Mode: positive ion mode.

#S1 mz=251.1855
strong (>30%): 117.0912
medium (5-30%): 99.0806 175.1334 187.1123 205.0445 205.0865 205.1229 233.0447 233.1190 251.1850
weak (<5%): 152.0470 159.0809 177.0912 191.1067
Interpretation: Ion C12H27O5+, likely [M+H]+ of C12H26O5; structure open. Likely class: Organooxygen compounds. Confidence 0.98. Elutes at 4.5 min.
Fragment ions: 99.0806 C6H11O+; 117.0912 C6H13O2+; 175.1334 C9H19O3+ (C3H8O2 lost); 251.1850 C12H27O5+ (precursor)

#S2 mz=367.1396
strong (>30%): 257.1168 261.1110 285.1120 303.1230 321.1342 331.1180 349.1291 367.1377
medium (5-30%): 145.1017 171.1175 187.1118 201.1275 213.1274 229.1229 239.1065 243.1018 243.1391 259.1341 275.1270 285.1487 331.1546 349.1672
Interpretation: Composition C18H23O8+; not identified further. Possibly formed in the source. Confidence 0.99. Elutes at 4.5 min.
Fragment ions: 145.1017 C11H13+; 171.1175 C13H15+; 187.1118 C13H15O+; 201.1275 C14H17O+; 213.1274 C15H17O+; 229.1229 C15H17O2+; 239.1065 C16H15O2+; 243.1018 C15H15O3+; 243.1391 C16H19O2+; 257.1168 C16H17O3+; 259.1341 C16H19O3+; 275.1270 C16H19O4+ (C2H4O4 lost); 285.1120 C17H17O4+ (CH6O4 lost); 303.1230 C17H19O5+ (CH2O2 + H2O lost); 321.1342 C17H21O6+ (CH2O2 lost); 331.1180 C18H19O6+ (2 H2O lost); 349.1291 C18H21O7+ (H2O lost); 367.1377 C18H23O8+ (precursor)

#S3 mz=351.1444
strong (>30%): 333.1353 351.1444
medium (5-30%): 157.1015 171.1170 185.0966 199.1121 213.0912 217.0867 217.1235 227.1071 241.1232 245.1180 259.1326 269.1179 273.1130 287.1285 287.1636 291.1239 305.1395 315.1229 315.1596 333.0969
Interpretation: Composition C18H23O7+; not identified further. Confidence 1.00. Elutes at 4.5 min.
Fragment ions: 157.1015 C12H13+; 171.1170 C13H15+; 185.0966 C13H13O+; 199.1121 C14H15O+; 213.0912 C14H13O2+; 217.0867 C13H13O3+; 217.1235 C14H17O2+; 227.1071 C15H15O2+; 241.1232 C16H17O2+; 245.1180 C15H17O3+; 259.1326 C16H19O3+ (C2H4O4 lost); 269.1179 C17H17O3+ (CH6O4 lost); 273.1130 C16H17O4+ (C2H6O3 lost); 287.1285 C17H19O4+ (CH2O2 + H2O lost); 291.1239 C16H19O5+ (C2H4O2 lost); 305.1395 C17H21O5+ (CH2O2 lost); 315.1229 C18H19O5+ (2 H2O lost); 333.1353 C18H21O6+ (H2O lost); 351.1444 C18H23O7+ (precursor)

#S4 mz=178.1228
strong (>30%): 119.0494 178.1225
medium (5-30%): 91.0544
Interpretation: Composition C11H16NO+; not identified further. Confidence 0.99. Elutes at 4.6 min.
Fragment ions: 91.0544 C7H7+ (C4H9NO lost); 119.0494 C8H7O+ (C3H9N lost); 178.1225 C11H16NO+ (precursor)

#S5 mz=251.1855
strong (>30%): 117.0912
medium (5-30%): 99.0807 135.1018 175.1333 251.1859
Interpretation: Ion C12H27O5+, likely [M+H]+ of C12H26O5; structure open. Likely class: Organooxygen compounds. Confidence 0.98. Elutes at 4.6 min.
Fragment ions: 99.0807 C6H11O+; 117.0912 C6H13O2+; 135.1018 C6H15O3+; 175.1333 C9H19O3+ (C3H8O2 lost); 251.1859 C12H27O5+ (precursor)
Possible structures for C12H26O5 [M+H]+ (probability): CC(O)COCC(C)OC(C)COCC(C)O 0.29; Tetrapropylene glycol, CC(O)COC(C)COC(C)COC(C)CO 0.18; CC(O)COC(C)COCC(C)OCC(C)O 0.17; 1-[2-[2-(2-hydroxypropoxy)propoxy]propoxy]propan-2-ol, CC(O)COCC(C)OCC(C)OCC(C)O 0.09; 3-[3-[3-(3-hydroxypropoxy)propoxy]propoxy]propan-1-ol, OCCCOCCCOCCCOCCCO 0.09; none of these 0.18

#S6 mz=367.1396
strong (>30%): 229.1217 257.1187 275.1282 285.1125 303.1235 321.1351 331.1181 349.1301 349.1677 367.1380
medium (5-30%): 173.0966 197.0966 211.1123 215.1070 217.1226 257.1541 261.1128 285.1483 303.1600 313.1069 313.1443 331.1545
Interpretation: Ion C18H23O8+, likely [M+H]+ of C18H22O8; structure open. Confidence 0.87. Elutes at 4.6 min.
Fragment ions: 173.0966 C12H13O+; 197.0966 C14H13O+; 211.1123 C15H15O+; 215.1070 C14H15O2+; 217.1226 C14H17O2+; 229.1217 C15H17O2+; 257.1187 C16H17O3+; 261.1128 C15H17O4+; 275.1282 C16H19O4+ (C2H4O4 lost); 285.1125 C17H17O4+ (CH6O4 lost); 303.1235 C17H19O5+ (CH2O2 + H2O lost); 313.1069 C18H17O5+ (3 H2O lost); 321.1351 C17H21O6+ (CH2O2 lost); 331.1181 C18H19O6+ (2 H2O lost); 349.1301 C18H21O7+ (H2O lost); 367.1380 C18H23O8+ (precursor)

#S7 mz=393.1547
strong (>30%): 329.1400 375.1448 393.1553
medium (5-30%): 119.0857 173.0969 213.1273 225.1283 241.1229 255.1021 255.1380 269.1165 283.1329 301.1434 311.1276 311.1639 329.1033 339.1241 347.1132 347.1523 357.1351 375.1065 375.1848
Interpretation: Ion C20H25O8+, likely [M+H]+ of C20H24O8; structure open. Confidence 0.85. Elutes at 4.6 min.
Fragment ions: 119.0857 C9H11+; 173.0969 C12H13O+; 213.1273 C15H17O+; 225.1283 C16H17O+; 241.1229 C16H17O2+; 255.1021 C16H15O3+; 255.1380 C17H19O2+; 269.1165 C17H17O3+; 283.1329 C18H19O3+; 301.1434 C18H21O4+ (C2H4O4 lost); 311.1276 C19H19O4+ (CH6O4 lost); 329.1033 C18H17O6+ (C2H8O2 lost); 329.1400 C19H21O5+ (CH2O2 + H2O lost); 339.1241 C20H19O5+ (3 H2O lost); 347.1132 C18H19O7+ (C2H6O lost); 357.1351 C20H21O6+ (2 H2O lost); 375.1448 C20H23O7+ (H2O lost); 393.1553 C20H25O8+ (precursor)

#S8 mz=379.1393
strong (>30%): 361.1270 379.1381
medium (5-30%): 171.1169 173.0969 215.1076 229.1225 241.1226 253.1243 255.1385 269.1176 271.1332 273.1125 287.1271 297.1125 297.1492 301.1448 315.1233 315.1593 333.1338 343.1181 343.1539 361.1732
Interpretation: Composition C19H23O8+; not identified further. Possibly formed in the source. Confidence 0.98. Elutes at 4.6 min.
Fragment ions: 171.1169 C13H15+; 173.0969 C12H13O+; 215.1076 C14H15O2+; 229.1225 C15H17O2+; 241.1226 C16H17O2+; 255.1385 C17H19O2+; 269.1176 C17H17O3+; 271.1332 C17H19O3+; 273.1125 C16H17O4+; 287.1271 C17H19O4+ (C2H4O4 lost); 297.1125 C18H17O4+ (CH6O4 lost); 301.1448 C18H21O4+ (CH2O4 lost); 315.1233 C18H19O5+ (CH2O2 + H2O lost); 333.1338 C18H21O6+ (CH2O2 lost); 343.1181 C19H19O6+ (2 H2O lost); 361.1270 C19H21O7+ (H2O lost); 379.1381 C19H23O8+ (precursor)

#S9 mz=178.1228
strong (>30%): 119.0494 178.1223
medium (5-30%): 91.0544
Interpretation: Composition C11H16NO+; not identified further. Confidence 1.00. Elutes at 4.7 min.
Fragment ions: 91.0544 C7H7+ (C4H9NO lost); 119.0494 C8H7O+ (C3H9N lost); 178.1223 C11H16NO+ (precursor)
Possible structures for C11H16NO [M]+ (probability): trimethyl(phenacyl)azanium, C[N+](C)(C)CC(=O)c1ccccc1 0.28; (2-formylphenyl)methyl-trimethylazanium, C[N+](C)(C)Cc1ccccc1C=O 0.18; [(E)-2-(4-hydroxyphenyl)ethenyl]-trimethylazanium, C[N+](C)(C)C=Cc1ccc(O)cc1 0.13; trimethyl-(4-methylbenzoyl)azanium, Cc1ccc(C(=O)[N+](C)(C)C)cc1 0.05; none of these 0.36

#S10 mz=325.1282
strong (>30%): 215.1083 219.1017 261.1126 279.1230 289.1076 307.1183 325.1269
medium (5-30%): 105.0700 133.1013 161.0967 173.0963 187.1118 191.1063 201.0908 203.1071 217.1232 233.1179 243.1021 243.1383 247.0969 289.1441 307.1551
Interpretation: Ion C16H21O7+, likely [M+H]+ of C16H20O7; structure open. Confidence 0.84. Elutes at 4.7 min.
Fragment ions: 105.0700 C8H9+; 133.1013 C10H13+; 161.0967 C11H13O+; 173.0963 C12H13O+; 187.1118 C13H15O+; 191.1063 C12H15O2+; 201.0908 C13H13O2+; 203.1071 C13H15O2+; 217.1232 C14H17O2+; 219.1017 C13H15O3+; 233.1179 C14H17O3+ (C2H4O4 lost); 243.1021 C15H15O3+ (CH6O4 lost); 247.0969 C14H15O4+ (C2H6O3 lost); 261.1126 C15H17O4+ (CH2O2 + H2O lost); 279.1230 C15H19O5+ (CH2O2 lost); 289.1076 C16H17O5+ (2 H2O lost); 307.1183 C16H19O6+ (H2O lost); 325.1269 C16H21O7+ (precursor)

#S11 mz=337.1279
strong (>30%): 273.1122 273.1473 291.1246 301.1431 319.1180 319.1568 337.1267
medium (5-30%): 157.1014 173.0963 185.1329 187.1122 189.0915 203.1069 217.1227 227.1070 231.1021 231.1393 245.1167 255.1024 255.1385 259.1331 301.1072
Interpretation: Composition C17H21O7+; not identified further. Confidence 0.98. Elutes at 4.7 min.
Fragment ions: 157.1014 C12H13+; 173.0963 C12H13O+; 185.1329 C14H17+; 187.1122 C13H15O+; 189.0915 C12H13O2+; 203.1069 C13H15O2+; 217.1227 C14H17O2+; 227.1070 C15H15O2+; 231.1021 C14H15O3+; 231.1393 C15H19O2+; 245.1167 C15H17O3+ (C2H4O4 lost); 255.1024 C16H15O3+ (CH6O4 lost); 259.1331 C16H19O3+ (CH2O4 lost); 273.1122 C16H17O4+ (CH2O2 + H2O lost); 291.1246 C16H19O5+ (CH2O2 lost); 301.1072 C17H17O5+ (2 H2O lost); 319.1180 C17H19O6+ (H2O lost); 337.1267 C17H21O7+ (precursor)

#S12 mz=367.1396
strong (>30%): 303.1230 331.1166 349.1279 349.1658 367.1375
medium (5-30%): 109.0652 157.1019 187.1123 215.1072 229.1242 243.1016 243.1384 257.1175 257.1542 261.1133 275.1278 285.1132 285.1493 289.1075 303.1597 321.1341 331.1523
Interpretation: Ion C18H23O8+, likely [M+H]+ of C18H22O8; structure open. Confidence 0.88. Elutes at 4.7 min.
Fragment ions: 109.0652 C7H9O+; 157.1019 C12H13+; 187.1123 C13H15O+; 215.1072 C14H15O2+; 243.1016 C15H15O3+; 243.1384 C16H19O2+; 257.1175 C16H17O3+; 261.1133 C15H17O4+; 275.1278 C16H19O4+ (C2H4O4 lost); 285.1132 C17H17O4+ (CH6O4 lost); 289.1075 C16H17O5+ (C2H6O3 lost); 303.1230 C17H19O5+ (CH2O2 + H2O lost); 321.1341 C17H21O6+ (CH2O2 lost); 331.1166 C18H19O6+ (2 H2O lost); 349.1279 C18H21O7+ (H2O lost); 367.1375 C18H23O8+ (precursor)

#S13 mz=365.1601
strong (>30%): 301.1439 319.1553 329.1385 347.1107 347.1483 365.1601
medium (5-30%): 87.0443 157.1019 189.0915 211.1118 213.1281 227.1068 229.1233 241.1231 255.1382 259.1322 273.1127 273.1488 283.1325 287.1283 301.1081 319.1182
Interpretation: Ion C19H25O7+, likely [M+H]+ of C19H24O7; structure open. Confidence 0.87. Elutes at 4.7 min.
Fragment ions: 87.0443 C4H7O2+; 157.1019 C12H13+; 189.0915 C12H13O2+; 211.1118 C15H15O+; 213.1281 C15H17O+; 227.1068 C15H15O2+; 229.1233 C15H17O2+; 241.1231 C16H17O2+; 255.1382 C17H19O2+; 259.1322 C16H19O3+; 273.1127 C16H17O4+ (C3H8O3 lost); 273.1488 C17H21O3+ (C2H4O4 lost); 283.1325 C18H19O3+ (CH6O4 lost); 287.1283 C17H19O4+ (C2H6O3 lost); 301.1081 C17H17O5+ (C2H8O2 lost); 301.1439 C18H21O4+ (CH2O2 + H2O lost); 319.1182 C17H19O6+ (C2H6O lost); 319.1553 C18H23O5+ (CH2O2 lost); 329.1385 C19H21O5+ (2 H2O lost); 347.1483 C19H23O6+ (H2O lost); 365.1601 C19H25O7+ (precursor)

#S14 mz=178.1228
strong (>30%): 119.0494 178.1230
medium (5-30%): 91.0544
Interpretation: Composition C11H16NO+; not identified further. Confidence 1.00. Elutes at 4.8 min.
Fragment ions: 91.0544 C7H7+ (C4H9NO lost); 119.0494 C8H7O+ (C3H9N lost); 178.1230 C11H16NO+ (precursor)

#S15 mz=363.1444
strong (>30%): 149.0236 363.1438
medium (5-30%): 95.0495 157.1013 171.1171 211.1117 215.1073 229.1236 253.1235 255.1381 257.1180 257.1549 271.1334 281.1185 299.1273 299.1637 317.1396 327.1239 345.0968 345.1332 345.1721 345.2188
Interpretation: Ion C19H23O7+, likely [M+H]+ of C19H22O7; structure open. Confidence 0.90. Elutes at 4.8 min.
Fragment ions: 95.0495 C6H7O+; 149.0236 C8H5O3+; 157.1013 C12H13+; 171.1171 C13H15+; 211.1117 C15H15O+; 215.1073 C14H15O2+; 229.1236 C15H17O2+; 253.1235 C17H17O2+; 255.1381 C17H19O2+; 257.1180 C16H17O3+; 257.1549 C17H21O2+; 271.1334 C17H19O3+ (C2H4O4 lost); 281.1185 C18H17O3+ (CH6O4 lost); 299.1273 C18H19O4+ (CH2O2 + H2O lost); 317.1396 C18H21O5+ (CH2O2 lost); 327.1239 C19H19O5+ (2 H2O lost); 345.1332 C19H21O6+ (H2O lost); 363.1438 C19H23O7+ (precursor)
Possible structures for C19H22O7 [M+H]+ (probability): Nagilactone C, CC(C)c1oc(=O)cc2c1C(O)C1OC(=O)C3(C)C(O)C4OC4C2(C)C13 0.10; CC(CO)C1OC(=O)C=C2C3(C)CC4OC4C4(C)C(=O)OC(C34)C3OC213 0.04; Diosbulbin C, CC12CC(c3ccoc3)OC13CC(OC3=O)C1C(C(=O)O)CC(O)CC12 0.03; none of these 0.83

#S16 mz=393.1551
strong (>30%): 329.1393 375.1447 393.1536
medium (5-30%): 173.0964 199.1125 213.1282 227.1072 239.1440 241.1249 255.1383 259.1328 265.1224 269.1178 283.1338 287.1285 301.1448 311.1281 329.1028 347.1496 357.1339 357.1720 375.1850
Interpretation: Composition C20H25O8+; not identified further. Confidence 1.00. Elutes at 4.8 min.
Fragment ions: 173.0964 C12H13O+; 199.1125 C14H15O+; 213.1282 C15H17O+; 227.1072 C15H15O2+; 239.1440 C17H19O+; 255.1383 C17H19O2+; 259.1328 C16H19O3+; 265.1224 C18H17O2+; 269.1178 C17H17O3+; 283.1338 C18H19O3+; 287.1285 C17H19O4+; 301.1448 C18H21O4+ (C2H4O4 lost); 311.1281 C19H19O4+ (CH6O4 lost); 329.1028 C18H17O6+ (C2H8O2 lost); 329.1393 C19H21O5+ (CH2O2 + H2O lost); 347.1496 C19H23O6+ (CH2O2 lost); 357.1339 C20H21O6+ (2 H2O lost); 375.1447 C20H23O7+ (H2O lost); 393.1536 C20H25O8+ (precursor)

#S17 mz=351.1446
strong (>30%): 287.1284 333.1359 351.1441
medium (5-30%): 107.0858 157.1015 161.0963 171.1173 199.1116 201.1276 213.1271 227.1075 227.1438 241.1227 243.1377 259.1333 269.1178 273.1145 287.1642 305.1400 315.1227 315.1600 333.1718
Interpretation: Ion C18H23O7+, likely [M+H]+ of C18H22O7; structure open. Confidence 0.92. Elutes at 4.8 min.
Fragment ions: 107.0858 C8H11+; 157.1015 C12H13+; 161.0963 C11H13O+; 171.1173 C13H15+; 199.1116 C14H15O+; 201.1276 C14H17O+; 213.1271 C15H17O+; 227.1075 C15H15O2+; 227.1438 C16H19O+; 241.1227 C16H17O2+; 243.1377 C16H19O2+; 259.1333 C16H19O3+ (C2H4O4 lost); 269.1178 C17H17O3+ (CH6O4 lost); 287.1284 C17H19O4+ (CH2O2 + H2O lost); 305.1400 C17H21O5+ (CH2O2 lost); 315.1227 C18H19O5+ (2 H2O lost); 351.1441 C18H23O7+ (precursor)

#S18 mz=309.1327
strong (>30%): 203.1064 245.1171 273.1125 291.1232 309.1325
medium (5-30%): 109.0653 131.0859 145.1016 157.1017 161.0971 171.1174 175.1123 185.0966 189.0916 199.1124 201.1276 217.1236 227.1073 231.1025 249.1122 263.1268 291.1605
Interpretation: Ion C16H21O6+, likely [M+H]+ of C16H20O6; structure open. Confidence 0.93. Elutes at 4.8 min.
Fragment ions: 109.0653 C7H9O+; 131.0859 C10H11+; 145.1016 C11H13+; 157.1017 C12H13+; 161.0971 C11H13O+; 171.1174 C13H15+; 175.1123 C12H15O+; 185.0966 C13H13O+; 189.0916 C12H13O2+; 199.1124 C14H15O+; 201.1276 C14H17O+; 203.1064 C13H15O2+; 217.1236 C14H17O2+ (C2H4O4 lost); 227.1073 C15H15O2+ (CH6O4 lost); 231.1025 C14H15O3+ (C2H6O3 lost); 245.1171 C15H17O3+ (CH2O2 + H2O lost); 249.1122 C14H17O4+ (C2H4O2 lost); 273.1125 C16H17O4+ (2 H2O lost); 291.1232 C16H19O5+ (H2O lost); 309.1325 C16H21O6+ (precursor)

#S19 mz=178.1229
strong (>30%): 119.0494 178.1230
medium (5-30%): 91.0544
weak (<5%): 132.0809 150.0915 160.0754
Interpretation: Composition C11H16NO+; not identified further. Confidence 1.00. Elutes at 4.9 min.
Fragment ions: 91.0544 C7H7+ (C4H9NO lost); 119.0494 C8H7O+ (C3H9N lost); 132.0809 C9H10N+ (C2H6O lost); 150.0915 C9H12NO+ (C2H4 lost); 178.1230 C11H16NO+ (precursor)
Possible structures for C11H16NO [M]+ (probability): [(E)-2-(4-hydroxyphenyl)ethenyl]-trimethylazanium, C[N+](C)(C)C=Cc1ccc(O)cc1 0.12; trimethyl(phenacyl)azanium, C[N+](C)(C)CC(=O)c1ccccc1 0.10; trimethyl-(4-methylbenzoyl)azanium, Cc1ccc(C(=O)[N+](C)(C)C)cc1 0.06; (2-formylphenyl)methyl-trimethylazanium, C[N+](C)(C)Cc1ccccc1C=O 0.05; none of these 0.67

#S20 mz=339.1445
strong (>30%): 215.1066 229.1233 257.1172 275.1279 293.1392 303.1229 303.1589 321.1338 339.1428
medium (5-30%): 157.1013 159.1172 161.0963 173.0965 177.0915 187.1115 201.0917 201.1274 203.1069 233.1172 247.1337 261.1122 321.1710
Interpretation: Ion C17H23O7+, likely [M+H]+ of C17H22O7; structure open. Confidence 0.94. Elutes at 4.9 min.
Fragment ions: 157.1013 C12H13+; 159.1172 C12H15+; 161.0963 C11H13O+; 173.0965 C12H13O+; 177.0915 C11H13O2+; 187.1115 C13H15O+; 201.0917 C13H13O2+; 201.1274 C14H17O+; 203.1069 C13H15O2+; 215.1066 C14H15O2+; 229.1233 C15H17O2+; 233.1172 C14H17O3+; 247.1337 C15H19O3+ (C2H4O4 lost); 257.1172 C16H17O3+ (CH6O4 lost); 261.1122 C15H17O4+ (C2H6O3 lost); 275.1279 C16H19O4+ (CH2O2 + H2O lost); 293.1392 C16H21O5+ (CH2O2 lost); 303.1229 C17H19O5+ (2 H2O lost); 321.1338 C17H21O6+ (H2O lost); 339.1428 C17H23O7+ (precursor)

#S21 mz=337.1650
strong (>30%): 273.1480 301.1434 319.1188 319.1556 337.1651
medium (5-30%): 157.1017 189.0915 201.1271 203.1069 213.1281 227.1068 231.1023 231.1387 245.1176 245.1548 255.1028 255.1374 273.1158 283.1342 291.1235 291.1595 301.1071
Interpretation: Ion C18H25O6+, likely [M+H]+ of C18H24O6; structure open. Confidence 0.93. Elutes at 4.9 min.
Fragment ions: 157.1017 C12H13+; 189.0915 C12H13O2+; 201.1271 C14H17O+; 203.1069 C13H15O2+; 213.1281 C15H17O+; 227.1068 C15H15O2+; 231.1023 C14H15O3+; 231.1387 C15H19O2+; 245.1176 C15H17O3+ (C3H8O3 lost); 245.1548 C16H21O2+ (C2H4O4 lost); 255.1028 C16H15O3+ (C2H10O3 lost); 255.1374 C17H19O2+ (CH6O4 lost); 273.1480 C17H21O3+ (CH2O2 + H2O lost); 283.1342 C18H19O3+ (3 H2O lost); 291.1235 C16H19O5+ (C2H6O lost); 291.1595 C17H23O4+ (CH2O2 lost); 301.1434 C18H21O4+ (2 H2O lost); 319.1556 C18H23O5+ (H2O lost); 337.1651 C18H25O6+ (precursor)

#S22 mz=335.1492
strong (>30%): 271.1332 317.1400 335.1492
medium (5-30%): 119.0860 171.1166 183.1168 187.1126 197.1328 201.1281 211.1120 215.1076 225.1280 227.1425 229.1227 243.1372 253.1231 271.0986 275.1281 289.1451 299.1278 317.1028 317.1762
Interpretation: Composition C18H23O6+; not identified further. Confidence 1.00. Elutes at 4.9 min.
Fragment ions: 119.0860 C9H11+; 171.1166 C13H15+; 183.1168 C14H15+; 187.1126 C13H15O+; 197.1328 C15H17+; 201.1281 C14H17O+; 211.1120 C15H15O+; 215.1076 C14H15O2+; 225.1280 C16H17O+; 227.1425 C16H19O+; 229.1227 C15H17O2+; 243.1372 C16H19O2+ (C2H4O4 lost); 253.1231 C17H17O2+ (CH6O4 lost); 271.1332 C17H19O3+ (CH2O2 + H2O lost); 275.1281 C16H19O4+ (C2H4O2 lost); 289.1451 C17H21O4+ (CH2O2 lost); 299.1278 C18H19O4+ (2 H2O lost); 317.1400 C18H21O5+ (H2O lost); 335.1492 C18H23O6+ (precursor)

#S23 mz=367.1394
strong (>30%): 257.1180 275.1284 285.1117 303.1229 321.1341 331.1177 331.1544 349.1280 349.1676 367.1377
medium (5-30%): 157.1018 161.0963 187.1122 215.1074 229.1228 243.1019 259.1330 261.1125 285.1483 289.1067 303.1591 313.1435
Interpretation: Ion C18H23O8+, likely [M+H]+ of C18H22O8; structure open. Confidence 0.92. Elutes at 4.9 min.
Fragment ions: 157.1018 C12H13+; 161.0963 C11H13O+; 187.1122 C13H15O+; 215.1074 C14H15O2+; 229.1228 C15H17O2+; 243.1019 C15H15O3+; 257.1180 C16H17O3+; 259.1330 C16H19O3+; 261.1125 C15H17O4+; 275.1284 C16H19O4+ (C2H4O4 lost); 285.1117 C17H17O4+ (CH6O4 lost); 289.1067 C16H17O5+ (C2H6O3 lost); 303.1229 C17H19O5+ (CH2O2 + H2O lost); 321.1341 C17H21O6+ (CH2O2 lost); 331.1177 C18H19O6+ (2 H2O lost); 349.1280 C18H21O7+ (H2O lost); 367.1377 C18H23O8+ (precursor)

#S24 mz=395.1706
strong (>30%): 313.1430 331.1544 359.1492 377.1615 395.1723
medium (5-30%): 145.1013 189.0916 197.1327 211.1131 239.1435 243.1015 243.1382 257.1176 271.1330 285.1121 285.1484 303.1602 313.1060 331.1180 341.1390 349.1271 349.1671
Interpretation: Ion C20H27O8+, likely [M+H]+ of C20H26O8; structure open. Confidence 0.92. Elutes at 4.9 min.
Fragment ions: 145.1013 C11H13+; 189.0916 C12H13O2+; 197.1327 C15H17+; 211.1131 C15H15O+; 239.1435 C17H19O+; 243.1015 C15H15O3+; 243.1382 C16H19O2+; 257.1176 C16H17O3+; 271.1330 C17H19O3+; 285.1121 C17H17O4+; 285.1484 C18H21O3+; 303.1602 C18H23O4+ (C2H4O4 lost); 313.1060 C18H17O5+ (C2H10O3 lost); 313.1430 C19H21O4+ (CH6O4 lost); 331.1180 C18H19O6+ (C2H8O2 lost); 331.1544 C19H23O5+ (CH2O2 + H2O lost); 341.1390 C20H21O5+ (3 H2O lost); 349.1271 C18H21O7+ (C2H6O lost); 359.1492 C20H23O6+ (2 H2O lost); 377.1615 C20H25O7+ (H2O lost); 395.1723 C20H27O8+ (precursor)

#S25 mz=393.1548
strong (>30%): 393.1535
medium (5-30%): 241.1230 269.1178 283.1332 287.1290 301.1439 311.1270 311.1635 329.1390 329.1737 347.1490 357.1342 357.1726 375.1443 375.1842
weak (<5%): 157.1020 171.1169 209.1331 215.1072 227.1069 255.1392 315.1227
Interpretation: Composition C20H25O8+; not identified further. Confidence 1.00. Elutes at 4.9 min.
Fragment ions: 157.1020 C12H13+; 171.1169 C13H15+; 209.1331 C16H17+; 215.1072 C14H15O2+; 227.1069 C15H15O2+; 241.1230 C16H17O2+; 255.1392 C17H19O2+; 269.1178 C17H17O3+; 283.1332 C18H19O3+; 287.1290 C17H19O4+; 301.1439 C18H21O4+ (C2H4O4 lost); 311.1270 C19H19O4+ (CH6O4 lost); 315.1227 C18H19O5+ (C2H6O3 lost); 329.1390 C19H21O5+ (CH2O2 + H2O lost); 347.1490 C19H23O6+ (CH2O2 lost); 357.1342 C20H21O6+ (2 H2O lost); 375.1443 C20H23O7+ (H2O lost); 393.1535 C20H25O8+ (precursor)

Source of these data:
Source given for the study: environmental samples
MS platform: Q-Exactive
Study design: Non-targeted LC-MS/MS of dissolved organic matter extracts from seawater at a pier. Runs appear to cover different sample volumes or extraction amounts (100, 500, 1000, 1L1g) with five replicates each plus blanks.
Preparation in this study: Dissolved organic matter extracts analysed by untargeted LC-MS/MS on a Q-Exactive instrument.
Sample: method: Q-Exactive LC-MS/MS; material: seawater dissolved organic matter extract
Dataset: DOM Scripps Pier - 02162016
Accession: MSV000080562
